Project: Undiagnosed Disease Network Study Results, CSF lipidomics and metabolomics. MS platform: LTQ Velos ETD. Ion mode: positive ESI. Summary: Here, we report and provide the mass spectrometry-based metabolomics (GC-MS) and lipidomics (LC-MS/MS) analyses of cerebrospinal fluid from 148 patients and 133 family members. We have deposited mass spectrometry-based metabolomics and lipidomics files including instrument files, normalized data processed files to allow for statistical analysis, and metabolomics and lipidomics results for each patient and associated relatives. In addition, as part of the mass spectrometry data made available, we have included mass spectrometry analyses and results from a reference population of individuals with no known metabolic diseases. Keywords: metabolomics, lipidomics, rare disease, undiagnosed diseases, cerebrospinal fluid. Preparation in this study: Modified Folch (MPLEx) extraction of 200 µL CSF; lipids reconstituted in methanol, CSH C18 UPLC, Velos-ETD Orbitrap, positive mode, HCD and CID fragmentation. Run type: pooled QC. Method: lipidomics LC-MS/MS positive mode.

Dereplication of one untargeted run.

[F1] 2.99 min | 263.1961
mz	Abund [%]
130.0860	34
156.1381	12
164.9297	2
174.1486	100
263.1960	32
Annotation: Likely formula C12H26N2O4 ([M+H]+, ion C12H27N2O4+).
Assigned peaks: 263.1960 = C12H27N2O4+ (precursor) | 174.1486 = C9H20NO2+ (loss of C3H7NO2) | 156.1381 = C9H18NO+ (loss of C3H9NO3) | 130.0860 = C6H12NO2+ (loss of C6H15NO2)

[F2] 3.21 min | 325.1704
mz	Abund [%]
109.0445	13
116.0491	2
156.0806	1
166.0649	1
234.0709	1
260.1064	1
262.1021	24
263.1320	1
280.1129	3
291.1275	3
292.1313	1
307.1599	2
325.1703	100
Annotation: Level 2: Citalopram | C20H21FN2O | [M+H]+ | c1cc(C2(CCCN(C)C)OCc3cc(C#N)ccc32)ccc1F. Compound class: Benzenoids > Benzene and substituted derivatives.
Assigned peaks: 325.1703 = C20H22FN2O+ (precursor) | 307.1599 = C20H20FN2+ (loss of H2O) | 280.1129 = C18H15FNO+ (loss of C2H7N) | 262.1021 = C18H13FN+ (loss of C2H9NO) | 166.0649 = C12H8N+ (loss of C8H14FNO) | 156.0806 = C11H10N+ (loss of C9H12FNO) | 116.0491 = C8H6N+ | 109.0445 = C7H6F+ fluorobenzyl

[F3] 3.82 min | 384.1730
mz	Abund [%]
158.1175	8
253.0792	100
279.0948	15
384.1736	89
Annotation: Best structure, with high confidence: Quetiapine, OCCOCCN1CCN(C2=Nc3ccccc3Sc3ccccc32)CC1 (C21H25N3O2S, [M+H]+). Class: Benzothiazepines.
Structure candidates for C21H25N3O2S [M+H]+, most likely first: Quetiapine, OCCOCCN1CCN(C2=Nc3ccccc3Sc3ccccc32)CC1 93% | something else 7%
Assigned peaks: 384.1736 = C21H26N3O2S+ (precursor) | 279.0948 = C17H15N2S+ (loss of C4H11NO2) | 253.0792 = C15H13N2S+ (loss of C6H13NO2) | 158.1175 = C8H16NO2+

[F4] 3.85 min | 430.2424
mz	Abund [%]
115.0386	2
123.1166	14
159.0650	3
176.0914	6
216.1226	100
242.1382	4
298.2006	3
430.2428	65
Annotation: Ion formula C21H36NO8+; adduct and structure open. Class: Carboxylic acids and derivatives.
Assigned peaks: 430.2428 = C21H36NO8+ (precursor) | 242.1382 = C12H20NO4+ (loss of C9H16O4) | 216.1226 = C10H18NO4+ | 176.0914 = C7H14NO4+ | 123.1166 = C9H15+

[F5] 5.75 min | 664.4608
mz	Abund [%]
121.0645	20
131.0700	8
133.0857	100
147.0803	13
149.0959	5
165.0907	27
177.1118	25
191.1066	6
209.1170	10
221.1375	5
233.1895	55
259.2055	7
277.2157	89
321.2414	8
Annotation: Likely formula C34H62O11 ([M+NH4]+, ion C34H66NO11+). Class: Benzene and substituted derivatives.
Structure candidates for C34H62O11 [M+NH4]+, most likely first: Oxtoxynol-10, CC(C)(C)CC(C)(C)c1ccc(OCCOCCOCCOCCOCCOCCOCCOCCOCCOCCO)cc1 47% | CCCCCCCCc1ccc(OCCOCCOCCOCCOCCOCCOCCOCCOCCOCCO)cc1 9% | CCCCCC(C)(C)c1ccc(OCCOCCOCCOCCOCCOCCOCCOCCOCCOCCO)cc1 3% | something else 41%
Assigned peaks: 321.2414 = C20H33O3+ | 277.2157 = C18H29O2+ | 259.2055 = C18H27O+ | 233.1895 = C16H25O+ | 221.1375 = C10H21O5+ | 209.1170 = C12H17O3+ | 191.1066 = C12H15O2+ | 177.1118 = C8H17O4+ | 165.0907 = C10H13O2+ | 149.0959 = C10H13O+ | 147.0803 = C10H11O+ | 133.0857 = C6H13O3+ | 131.0700 = C6H11O3+ | 121.0645 = C8H9O+

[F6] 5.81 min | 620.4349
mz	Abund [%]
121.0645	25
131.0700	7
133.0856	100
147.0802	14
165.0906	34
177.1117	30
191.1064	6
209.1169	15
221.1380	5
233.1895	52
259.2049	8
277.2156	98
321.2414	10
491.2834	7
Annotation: Likely formula C32H58O10 ([M+NH4]+, ion C32H62NO10+). Class: Benzene and substituted derivatives.
Structure candidates for C32H58O10 [M+NH4]+, most likely first: Igepal CA, CC(C)(C)CC(C)(C)c1ccc(OCCOCCOCCOCCOCCOCCOCCOCCOCCO)cc1 44% | CCCCCCCCc1ccc(OCCOCCOCCOCCOCCOCCOCCOCCOCCO)cc1 14% | something else 42%
Assigned peaks: 491.2834 = C24H43O10+ (loss of C8H19N) | 321.2414 = C20H33O3+ | 277.2156 = C18H29O2+ | 259.2049 = C18H27O+ | 233.1895 = C16H25O+ | 221.1380 = C10H21O5+ | 209.1169 = C12H17O3+ | 191.1064 = C12H15O2+ | 177.1117 = C8H17O4+ | 165.0906 = C10H13O2+ | 147.0802 = C10H11O+ | 133.0856 = C6H13O3+ | 131.0700 = C6H11O3+ | 121.0645 = C8H9O+

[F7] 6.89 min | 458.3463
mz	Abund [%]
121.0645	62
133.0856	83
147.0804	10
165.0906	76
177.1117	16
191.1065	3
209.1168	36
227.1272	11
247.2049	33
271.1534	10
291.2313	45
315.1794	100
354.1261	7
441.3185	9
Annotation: Likely formula C25H44O6 ([M+NH4]+, ion C25H48NO6+). Class: Benzene and substituted derivatives.
Structure candidates for C25H44O6 [M+NH4]+, most likely first: CCCCCCC(C)(C)c1ccc(OCCOCCOCCOCCOCCO)cc1 43% | CCCCCCCCCc1ccc(OCCOCCOCCOCCOCCO)cc1 11% | CCCCCC(C)(CC)c1ccc(OCCOCCOCCOCCOCCO)cc1 4% | CCC(C)CCC(CC)c1ccc(OCCOCCOCCOCCOCCO)cc1 4% | something else 38%
Assigned peaks: 315.1794 = C16H27O6+ (loss of C9H21N) | 271.1534 = C14H23O5+ (loss of C11H25NO) | 247.2049 = C17H27O+ | 227.1272 = C12H19O4+ | 209.1168 = C12H17O3+ | 165.0906 = C10H13O2+ | 147.0804 = C10H11O+ | 121.0645 = C8H9O+

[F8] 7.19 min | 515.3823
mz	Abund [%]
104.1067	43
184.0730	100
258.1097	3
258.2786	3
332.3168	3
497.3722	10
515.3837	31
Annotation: Level 4: C31H50N2O4 | [M+H]+.
Assigned peaks: 515.3837 = C31H51N2O4+ (precursor) | 497.3722 = C31H49N2O3+ (loss of H2O) | 184.0730 = C9H12O4+• | 104.1067 = C5H14NO+

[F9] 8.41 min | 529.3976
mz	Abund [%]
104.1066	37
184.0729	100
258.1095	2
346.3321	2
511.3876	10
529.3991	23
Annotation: Precursor ion composition C32H53N2O4+; no structure assigned.
Assigned peaks: 529.3991 = C32H53N2O4+ (precursor) | 511.3876 = C32H51N2O3+ (loss of H2O) | 184.0729 = C9H12O4+• | 104.1066 = C5H14NO+

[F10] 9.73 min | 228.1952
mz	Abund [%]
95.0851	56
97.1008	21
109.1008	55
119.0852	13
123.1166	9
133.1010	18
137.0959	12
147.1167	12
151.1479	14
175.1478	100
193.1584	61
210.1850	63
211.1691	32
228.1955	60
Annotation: Ion formula C13H26NO2+; adduct and structure open. Class: Fatty Acyls.
Assigned peaks: 228.1955 = C13H26NO2+ (precursor) | 211.1691 = C13H23O2+ (loss of NH3) | 210.1850 = C13H24NO+ (loss of H2O) | 193.1584 = C13H21O+ (loss of H2O + NH3) | 175.1478 = C13H19+ (loss of 2 H2O + NH3) | 151.1479 = C11H19+ (loss of C2H7NO2) | 147.1167 = C11H15+ (loss of C2H11NO2) | 133.1010 = C10H13+ (loss of C3H13NO2) | 123.1166 = C9H15+ (loss of C4H11NO2) | 119.0852 = C9H11+ (loss of C4H15NO2) | 109.1008 = C8H13+ (loss of C5H13NO2) | 97.1008 = C7H13+ (loss of C6H13NO2) | 95.0851 = C7H11+ (loss of C6H15NO2)

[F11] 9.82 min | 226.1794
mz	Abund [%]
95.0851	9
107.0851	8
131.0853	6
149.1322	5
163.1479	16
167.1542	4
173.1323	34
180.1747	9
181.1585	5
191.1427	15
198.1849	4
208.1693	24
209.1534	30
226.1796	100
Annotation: Ion formula C13H24NO2+; adduct and structure open.
Assigned peaks: 226.1796 = C13H24NO2+ (precursor) | 209.1534 = C13H21O2+ (loss of NH3) | 208.1693 = C13H22NO+ (loss of H2O) | 198.1849 = C12H24NO+ (loss of CO) | 191.1427 = C13H19O+ (loss of H2O + NH3) | 181.1585 = C12H21O+ (loss of CH3NO) | 180.1747 = C12H22N+ (loss of CH2O2) | 173.1323 = C13H17+ (loss of 2 H2O + NH3) | 163.1479 = C12H19+ (loss of CH5NO2) | 149.1322 = C11H17+ (loss of C2H7NO2) | 131.0853 = C10H11+ (loss of C3H13NO2) | 107.0851 = C8H11+ (loss of C5H13NO2) | 95.0851 = C7H11+ (loss of C6H13NO2)

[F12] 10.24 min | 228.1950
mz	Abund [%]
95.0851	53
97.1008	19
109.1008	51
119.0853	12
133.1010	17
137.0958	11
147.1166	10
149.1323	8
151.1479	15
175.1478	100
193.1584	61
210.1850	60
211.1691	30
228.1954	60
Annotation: Ion formula C13H26NO2+; adduct and structure open. Class: Fatty Acyls.
Assigned peaks: 228.1954 = C13H26NO2+ (precursor) | 211.1691 = C13H23O2+ (loss of NH3) | 210.1850 = C13H24NO+ (loss of H2O) | 193.1584 = C13H21O+ (loss of H2O + NH3) | 175.1478 = C13H19+ (loss of 2 H2O + NH3) | 151.1479 = C11H19+ (loss of C2H7NO2) | 149.1323 = C11H17+ (loss of C2H9NO2) | 147.1166 = C11H15+ (loss of C2H11NO2) | 133.1010 = C10H13+ (loss of C3H13NO2) | 119.0853 = C9H11+ (loss of C4H15NO2) | 109.1008 = C8H13+ (loss of C5H13NO2) | 97.1008 = C7H13+ (loss of C6H13NO2) | 95.0851 = C7H11+ (loss of C6H15NO2)

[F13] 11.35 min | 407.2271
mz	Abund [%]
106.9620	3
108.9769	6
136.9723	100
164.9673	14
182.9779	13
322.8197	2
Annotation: Likely formula C20H38O4S2 ([M+H]+, ion C20H39O4S2+).
Structure candidates for C20H38O4S2 [M+H]+, most likely first: CCCCC(CC)COC(=O)CSSCC(=O)OCC(CC)CCCC 8% | CC(C)CCCCCOC(=O)CSSCC(=O)OCCCCCC(C)C 5% | CCCCCCCCCCCCCCCCOC(=O)CSSCC(=O)O (in silico) 4% | CC(C)CCC(C)COC(=O)CSSCC(=O)OCC(C)CCC(C)C 3% | CCCCC(CCC)OC(=O)CSSCC(=O)OC(CCC)CCCC 3% | something else 77%
Assigned peaks: 182.9779 = C4H7O4S2+ | 164.9673 = C4H5O3S2+ | 136.9723 = C3H5O2S2+ | 108.9769 = C2H5OS2+

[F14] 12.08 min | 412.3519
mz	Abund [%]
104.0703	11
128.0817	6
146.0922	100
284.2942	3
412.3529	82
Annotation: Likely formula C23H45N3O3 ([M+H]+, ion C23H46N3O3+).
Structure candidates for C23H45N3O3 [M+H]+, most likely first: CCCCCCCCCCCCCCCCCC(=O)NC(=N)N(C)CC(=O)OC (in silico) 13% | CCCCCCCCCCCCCCCCCC(=O)N(CCCC(=O)O)C(=N)N (in silico) 3% | something else 84%
Assigned peaks: 412.3529 = C23H46N3O3+ (precursor) | 146.0922 = C5H12N3O2+ | 128.0817 = C5H10N3O+ | 104.0703 = C4H10NO2+

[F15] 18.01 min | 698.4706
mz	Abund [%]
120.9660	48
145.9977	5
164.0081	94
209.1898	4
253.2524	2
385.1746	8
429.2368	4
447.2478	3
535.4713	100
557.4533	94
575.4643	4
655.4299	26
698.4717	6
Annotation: Likely formula C36H70NO8P ([M+Na]+, ion C36H70NNaO8P+). Class: Glycerophospholipids.
Assigned peaks: 698.4717 = C36H70NNaO8P+ (precursor) | 655.4299 = C34H65NaO8P+ (loss of C2H5N) | 557.4533 = C34H62NaO4+ (loss of C2H8NO4P) | 535.4713 = C34H63O4+ (loss of C2H7NNaO4P) | 429.2368 = C20H39NaO6P+ | 385.1746 = C17H31NaO6P+ | 164.0081 = C2H8NNaO4P+ | 145.9977 = C2H6NNaO3P+

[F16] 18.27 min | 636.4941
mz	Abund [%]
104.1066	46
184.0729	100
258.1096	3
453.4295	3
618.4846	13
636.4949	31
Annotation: C34H70NO7P, seen as [M+H]+: LPC 26:0. Belongs to lysophosphatidylcholine.
Assigned peaks: 636.4949 = C34H71NO7P+ (precursor) | 618.4846 = C34H69NO6P+ (loss of H2O) | 453.4295 = C29H57O3+ (loss of C5H14NO4P) | 184.0729 = C5H15NO4P+ | 104.1066 = C5H14NO+

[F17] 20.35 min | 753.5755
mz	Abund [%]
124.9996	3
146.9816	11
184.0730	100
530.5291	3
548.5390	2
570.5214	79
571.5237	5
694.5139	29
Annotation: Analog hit: PC 36:1 | [M+Na]+ | delta -57.0215 | -C2H3NO. So [M+Na]+ of C42H83O7P. The link is tentative.
Assigned peaks: 184.0730 = C9H12O4+• | 146.9816 = C2H5NaO4P+

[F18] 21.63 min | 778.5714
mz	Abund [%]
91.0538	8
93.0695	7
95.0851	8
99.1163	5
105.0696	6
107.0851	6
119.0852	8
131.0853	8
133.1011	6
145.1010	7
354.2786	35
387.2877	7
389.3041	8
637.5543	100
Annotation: Likely formula C45H80NO7P ([M+H]+, ion C45H81NO7P+). Class: Glycerophospholipids.
Assigned peaks: 637.5543 = C43H73O3+ (loss of C2H8NO4P) | 389.3041 = C25H41O3+ | 387.2877 = C25H39O3+ | 354.2786 = C24H36NO+ | 145.1010 = C11H13+ | 133.1011 = C10H13+ | 131.0853 = C10H11+ | 119.0852 = C9H11+ | 107.0851 = C8H11+ | 105.0696 = C8H9+ | 99.1163 = C7H15+ | 95.0851 = C7H11+ | 93.0695 = C7H9+ | 91.0538 = C7H7+

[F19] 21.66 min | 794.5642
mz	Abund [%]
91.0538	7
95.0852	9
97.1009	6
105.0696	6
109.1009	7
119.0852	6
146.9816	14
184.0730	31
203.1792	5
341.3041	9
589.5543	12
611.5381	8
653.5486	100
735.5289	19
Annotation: Ion formula C45H81NO8P+; adduct and structure open. Class: Glycerophospholipids.
Assigned peaks: 735.5289 = C43H76O7P+ (loss of C2H5NO) | 653.5486 = C43H73O4+ (loss of C2H8NO4P) | 611.5381 = C41H71O3+ (loss of C4H10NO5P) | 589.5543 = C39H73O3+ | 341.3041 = C21H41O3+ | 203.1792 = C15H23+ | 184.0730 = C5H15NO4P+ | 119.0852 = C9H11+ | 109.1009 = C8H13+ | 105.0696 = C8H9+ | 97.1009 = C7H13+ | 95.0852 = C7H11+ | 91.0538 = C7H7+

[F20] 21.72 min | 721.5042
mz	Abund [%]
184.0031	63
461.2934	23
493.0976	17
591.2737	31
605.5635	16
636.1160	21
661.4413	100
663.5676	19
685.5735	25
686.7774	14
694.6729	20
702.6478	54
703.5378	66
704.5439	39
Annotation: No confident match or formula.

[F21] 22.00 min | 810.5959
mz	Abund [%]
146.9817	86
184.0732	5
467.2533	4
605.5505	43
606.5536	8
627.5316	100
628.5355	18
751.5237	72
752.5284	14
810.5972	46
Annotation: Ion formula C44H86NNaO8P+; adduct and structure open. Class: Glycerophospholipids.
Assigned peaks: 810.5972 = C44H86NNaO8P+ (precursor) | 751.5237 = C41H77NaO8P+ (loss of C3H9N) | 605.5505 = C39H73O4+ | 467.2533 = C23H41NaO6P+ | 146.9817 = C2H5NaO4P+

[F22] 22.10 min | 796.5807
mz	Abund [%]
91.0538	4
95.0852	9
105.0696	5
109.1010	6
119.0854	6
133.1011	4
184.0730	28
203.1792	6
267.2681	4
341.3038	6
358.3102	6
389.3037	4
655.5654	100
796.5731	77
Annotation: The ion is best explained as C45H83NO8P+.
Assigned peaks: 655.5654 = C43H75O4+ (loss of C2H8NO4P) | 389.3037 = C25H41O3+ | 358.3102 = C24H40NO+ | 341.3038 = C21H41O3+ | 267.2681 = C18H35O+ | 203.1792 = C15H23+ | 184.0730 = C5H15NO4P+ | 119.0854 = C9H11+ | 109.1010 = C8H13+ | 105.0696 = C8H9+ | 95.0852 = C7H11+ | 91.0538 = C7H7+

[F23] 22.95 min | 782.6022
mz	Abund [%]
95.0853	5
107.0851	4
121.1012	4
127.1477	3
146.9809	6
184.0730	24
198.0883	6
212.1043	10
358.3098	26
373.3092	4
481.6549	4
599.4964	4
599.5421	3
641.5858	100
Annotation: Ion formula C45H85NO7P+; adduct and structure open. Class: Glycerophospholipids.
Assigned peaks: 641.5858 = C43H77O3+ (loss of C2H8NO4P) | 373.3092 = C25H41O2+ | 358.3098 = C24H40NO+ | 212.1043 = C7H19NO4P+ | 198.0883 = C6H17NO4P+ | 184.0730 = C5H15NO4P+ | 121.1012 = C9H13+ | 95.0853 = C7H11+

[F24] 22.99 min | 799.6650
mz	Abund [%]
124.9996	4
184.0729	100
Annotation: [M+H]+ of SM 41:2;O2, C46H91N2O6P.
Assigned peaks: 184.0729 = C5H15NO4P+ | 124.9996 = C2H6O4P+

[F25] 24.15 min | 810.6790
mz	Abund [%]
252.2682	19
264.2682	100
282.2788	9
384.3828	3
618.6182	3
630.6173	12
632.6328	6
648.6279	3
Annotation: Lipid: HexCer 18:1;O2/24:1 (C48H91NO8, [M+H]+).
Assigned peaks: 632.6328 = C42H82NO2+ (loss of C6H10O6) | 630.6173 = C42H80NO2+ (loss of C6H12O6) | 282.2788 = C18H36NO+ | 264.2682 = C18H34N+ | 252.2682 = C17H34N+

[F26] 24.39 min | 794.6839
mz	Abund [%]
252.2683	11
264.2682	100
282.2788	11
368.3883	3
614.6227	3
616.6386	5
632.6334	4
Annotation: Likely formula C48H93NO8 ([M+H-H2O]+, ion C48H92NO7+). Class: Sphingolipids.
Assigned peaks: 616.6386 = C42H82NO+ (loss of C6H10O6) | 282.2788 = C18H36NO+ | 264.2682 = C18H34N+ | 252.2683 = C17H34N+

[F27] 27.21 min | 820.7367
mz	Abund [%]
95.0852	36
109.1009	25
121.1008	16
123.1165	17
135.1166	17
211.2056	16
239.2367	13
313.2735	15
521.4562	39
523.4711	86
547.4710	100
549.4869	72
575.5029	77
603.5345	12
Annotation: Level 3: TG 48:2 | C51H94O6 | [M+NH4]+.
Assigned peaks: 603.5345 = C39H71O4+ | 575.5029 = C37H67O4+ | 549.4869 = C35H65O4+ | 547.4710 = C35H63O4+ | 523.4711 = C33H63O4+ | 521.4562 = C33H61O4+ | 313.2735 = C19H37O3+ | 239.2367 = C16H31O+ | 211.2056 = C14H27O+ | 135.1166 = C10H15+ | 123.1165 = C9H15+ | 121.1008 = C9H13+ | 109.1009 = C8H13+ | 95.0852 = C7H11+

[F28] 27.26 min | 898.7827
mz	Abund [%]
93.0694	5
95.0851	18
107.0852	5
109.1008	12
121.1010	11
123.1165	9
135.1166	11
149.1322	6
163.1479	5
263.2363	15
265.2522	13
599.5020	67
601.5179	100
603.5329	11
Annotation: Level 3: TG 54:5 | C57H100O6 | [M+NH4]+.
Assigned peaks: 603.5329 = C39H71O4+ | 601.5179 = C39H69O4+ | 599.5020 = C39H67O4+ | 265.2522 = C18H33O+ | 263.2363 = C18H31O+ | 163.1479 = C12H19+ | 149.1322 = C11H17+ | 135.1166 = C10H15+ | 123.1165 = C9H15+ | 121.1010 = C9H13+ | 109.1008 = C8H13+ | 107.0852 = C8H11+ | 95.0851 = C7H11+ | 93.0694 = C7H9+
